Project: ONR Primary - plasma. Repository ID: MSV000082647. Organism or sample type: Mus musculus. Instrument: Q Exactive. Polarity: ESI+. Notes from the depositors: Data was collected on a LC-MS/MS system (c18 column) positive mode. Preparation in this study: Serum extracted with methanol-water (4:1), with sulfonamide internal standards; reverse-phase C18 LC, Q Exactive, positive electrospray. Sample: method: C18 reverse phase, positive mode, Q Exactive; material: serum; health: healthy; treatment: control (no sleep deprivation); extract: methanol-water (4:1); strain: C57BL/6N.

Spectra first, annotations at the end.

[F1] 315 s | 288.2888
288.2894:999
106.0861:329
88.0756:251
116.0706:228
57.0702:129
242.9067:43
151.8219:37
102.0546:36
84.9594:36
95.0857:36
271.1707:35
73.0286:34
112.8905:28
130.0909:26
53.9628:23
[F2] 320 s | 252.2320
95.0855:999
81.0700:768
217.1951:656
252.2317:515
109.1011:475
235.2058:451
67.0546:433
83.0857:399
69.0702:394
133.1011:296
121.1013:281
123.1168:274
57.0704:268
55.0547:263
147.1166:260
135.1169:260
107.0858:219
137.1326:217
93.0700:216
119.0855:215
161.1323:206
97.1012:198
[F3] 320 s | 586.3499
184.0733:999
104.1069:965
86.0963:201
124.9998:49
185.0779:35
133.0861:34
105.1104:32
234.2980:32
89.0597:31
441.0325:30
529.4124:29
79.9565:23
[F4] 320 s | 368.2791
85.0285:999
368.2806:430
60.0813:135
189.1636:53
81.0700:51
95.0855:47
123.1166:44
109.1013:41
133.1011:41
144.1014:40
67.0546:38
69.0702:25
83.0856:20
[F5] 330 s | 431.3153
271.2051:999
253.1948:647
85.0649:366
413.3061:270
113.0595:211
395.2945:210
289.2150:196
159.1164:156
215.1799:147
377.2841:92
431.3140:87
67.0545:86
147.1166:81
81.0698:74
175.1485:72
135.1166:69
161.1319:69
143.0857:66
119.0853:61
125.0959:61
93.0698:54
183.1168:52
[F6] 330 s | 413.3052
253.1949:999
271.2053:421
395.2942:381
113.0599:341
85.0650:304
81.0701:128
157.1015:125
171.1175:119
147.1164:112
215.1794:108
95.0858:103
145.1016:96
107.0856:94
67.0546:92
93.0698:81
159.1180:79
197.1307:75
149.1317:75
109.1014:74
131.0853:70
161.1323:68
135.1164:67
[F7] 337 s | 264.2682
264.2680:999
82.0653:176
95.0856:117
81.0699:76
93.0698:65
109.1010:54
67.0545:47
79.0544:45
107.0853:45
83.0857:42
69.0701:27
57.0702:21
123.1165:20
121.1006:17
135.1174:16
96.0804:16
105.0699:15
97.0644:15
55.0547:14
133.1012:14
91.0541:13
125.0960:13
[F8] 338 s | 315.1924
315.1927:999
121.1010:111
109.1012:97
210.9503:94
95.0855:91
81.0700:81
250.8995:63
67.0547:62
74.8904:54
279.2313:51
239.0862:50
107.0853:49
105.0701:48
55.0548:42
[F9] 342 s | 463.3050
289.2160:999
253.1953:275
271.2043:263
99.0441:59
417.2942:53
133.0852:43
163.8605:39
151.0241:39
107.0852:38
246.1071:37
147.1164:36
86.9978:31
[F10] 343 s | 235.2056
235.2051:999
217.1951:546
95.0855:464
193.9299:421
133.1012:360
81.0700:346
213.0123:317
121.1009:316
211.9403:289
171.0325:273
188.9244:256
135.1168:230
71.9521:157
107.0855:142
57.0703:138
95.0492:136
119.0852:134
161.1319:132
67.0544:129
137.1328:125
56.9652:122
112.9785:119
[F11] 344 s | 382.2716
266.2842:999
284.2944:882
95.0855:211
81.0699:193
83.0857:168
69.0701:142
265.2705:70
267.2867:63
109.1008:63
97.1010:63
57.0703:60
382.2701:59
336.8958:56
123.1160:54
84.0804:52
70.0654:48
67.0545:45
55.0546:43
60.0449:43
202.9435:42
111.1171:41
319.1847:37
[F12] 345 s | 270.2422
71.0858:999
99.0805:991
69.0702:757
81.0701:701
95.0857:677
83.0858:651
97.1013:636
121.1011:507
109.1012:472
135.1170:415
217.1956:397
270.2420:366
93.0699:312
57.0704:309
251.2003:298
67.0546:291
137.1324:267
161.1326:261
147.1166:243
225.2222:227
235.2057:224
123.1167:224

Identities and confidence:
F1 (288.2888): The ion is C17H38NO2+.
Assigned peaks: 288.2894: C17H38NO2+ (precursor); 95.0857: C7H11+; 73.0286: C3H5O2+; 57.0702: C4H9+
F2 (252.2320): The ion is C16H30NO+. Class: Fatty Acyls.
Assigned peaks: 252.2317: C16H30NO+ (precursor); 235.2058: C16H27O+ (loss of NH3); 217.1951: C16H25+ (loss of H2O + NH3); 137.1326: C10H17+; 135.1169: C10H15+; 133.1011: C10H13+; 123.1168: C9H15+; 121.1013: C9H13+; 119.0855: C9H11+; 109.1011: C8H13+; 107.0858: C8H11+; 97.1012: C7H13+; 95.0855: C7H11+; 93.0700: C7H9+; 83.0857: C6H11+; 81.0700: C6H9+; 69.0702: C5H9+; 67.0546: C5H7+; 57.0704: C4H9+; 55.0547: C4H7+
F3 (586.3499): [M+H]+ of PC 22:4, C30H52NO8P.
Assigned peaks: 184.0733: C5H15NO4P+; 124.9998: C2H6O4P+; 104.1069: C5H14NO+; 86.0963: C5H12N+
F4 (368.2791): The ion is C21H38NO4+. Class: Fatty Acyls.
Assigned peaks: 368.2806: C21H38NO4+ (precursor); 189.1636: C14H21+; 133.1011: C10H13+; 123.1166: C9H15+; 109.1013: C8H13+; 95.0855: C7H11+; 85.0285: C4H5O2+; 81.0700: C6H9+; 60.0813: C3H10N+
F5 (431.3153): The ion is C27H43O4+.
Assigned peaks: 431.3140: C27H43O4+ (precursor); 413.3061: C27H41O3+ (loss of H2O); 395.2945: C27H39O2+ (loss of 2 H2O); 377.2841: C27H37O+ (loss of 3 H2O); 289.2150: C19H29O2+; 271.2051: C19H27O+; 253.1948: C19H25+; 215.1799: C16H23+; 183.1168: C14H15+; 175.1485: C13H19+; 161.1319: C12H17+; 159.1164: C12H15+; 147.1166: C11H15+; 143.0857: C11H11+; 135.1166: C10H15+; 125.0959: C8H13O+; 119.0853: C9H11+; 113.0595: C6H9O2+; 93.0698: C7H9+; 85.0649: C5H9O+; 81.0698: C6H9+; 67.0545: C5H7+
F6 (413.3052): The ion is C27H41O3+.
Assigned peaks: 395.2942: C27H39O2+ (loss of H2O); 271.2053: C19H27O+; 253.1949: C19H25+; 215.1794: C16H23+; 171.1175: C13H15+; 161.1323: C12H17+; 157.1015: C12H13+; 149.1317: C11H17+; 147.1164: C11H15+; 145.1016: C11H13+; 135.1164: C10H15+; 131.0853: C10H11+; 113.0599: C6H9O2+; 109.1014: C8H13+; 107.0856: C8H11+; 95.0858: C7H11+; 93.0698: C7H9+; 85.0650: C5H9O+; 81.0701: C6H9+; 67.0546: C5H7+
F7 (264.2682): The ion is C18H34N+.
Assigned peaks: 264.2680: C18H34N+ (precursor); 135.1174: C10H15+; 133.1012: C10H13+; 123.1165: C9H15+; 121.1006: C9H13+; 109.1010: C8H13+; 107.0853: C8H11+; 105.0699: C8H9+; 96.0804: C6H10N+; 95.0856: C7H11+; 93.0698: C7H9+; 91.0541: C7H7+; 83.0857: C6H11+; 82.0653: C5H8N+; 81.0699: C6H9+; 79.0544: C6H7+; 69.0701: C5H9+; 67.0545: C5H7+; 57.0702: C4H9+; 55.0547: C4H7+
F8 (315.1924): The ion is C18H28NaO3+. Another ion of the same compound would help confirm this.
Assigned peaks: 315.1927: C18H28NaO3+ (precursor); 121.1010: C9H13+; 109.1012: C8H13+; 107.0853: C8H11+; 105.0701: C8H9+; 95.0855: C7H11+; 81.0700: C6H9+; 67.0547: C5H7+; 55.0548: C4H7+
F9 (463.3050): C27H43O6+; most likely C27H42O6 as [M+H]+. No structure assigned.
Assigned peaks: 289.2160: C19H29O2+; 253.1953: C19H25+; 99.0441: C5H7O2+
F10 (235.2056): The ion is C16H27O+.
Assigned peaks: 235.2051: C16H27O+ (precursor); 217.1951: C16H25+ (loss of H2O); 161.1319: C12H17+ (loss of C4H10O); 137.1328: C10H17+ (loss of C6H10O); 135.1168: C10H15+; 133.1012: C10H13+; 121.1009: C9H13+; 119.0852: C9H11+; 107.0855: C8H11+; 95.0855: C7H11+; 95.0492: C6H7O+; 81.0700: C6H9+; 67.0544: C5H7+; 57.0703: C4H9+
F11 (382.2716): Level 3: C18H40NO5P | [M+H]+ | SPBP 18:0;O2 or isomer. (sphingoid base phosphate).
Assigned peaks: 382.2701: C18H41NO5P+ (precursor); 284.2944: C18H38NO+ (loss of H3PO4); 111.1171: C8H15+; 95.0855: C7H11+; 81.0699: C6H9+; 60.0449: C2H6NO+
F12 (270.2422): The ion is C16H32NO2+.
Assigned peaks: 270.2420: C16H32NO2+ (precursor); 235.2057: C16H27O+ (loss of H2O + NH3); 225.2222: C15H29O+ (loss of CH3NO); 217.1956: C16H25+ (loss of 2 H2O + NH3); 147.1166: C11H15+; 137.1324: C10H17+; 135.1170: C10H15+; 123.1167: C9H15+; 121.1011: C9H13+; 109.1012: C8H13+; 99.0805: C6H11O+; 97.1013: C7H13+; 95.0857: C7H11+; 93.0699: C7H9+; 83.0858: C6H11+; 81.0701: C6H9+; 71.0858: C5H11+; 69.0702: C5H9+; 67.0546: C5H7+; 57.0704: C4H9+
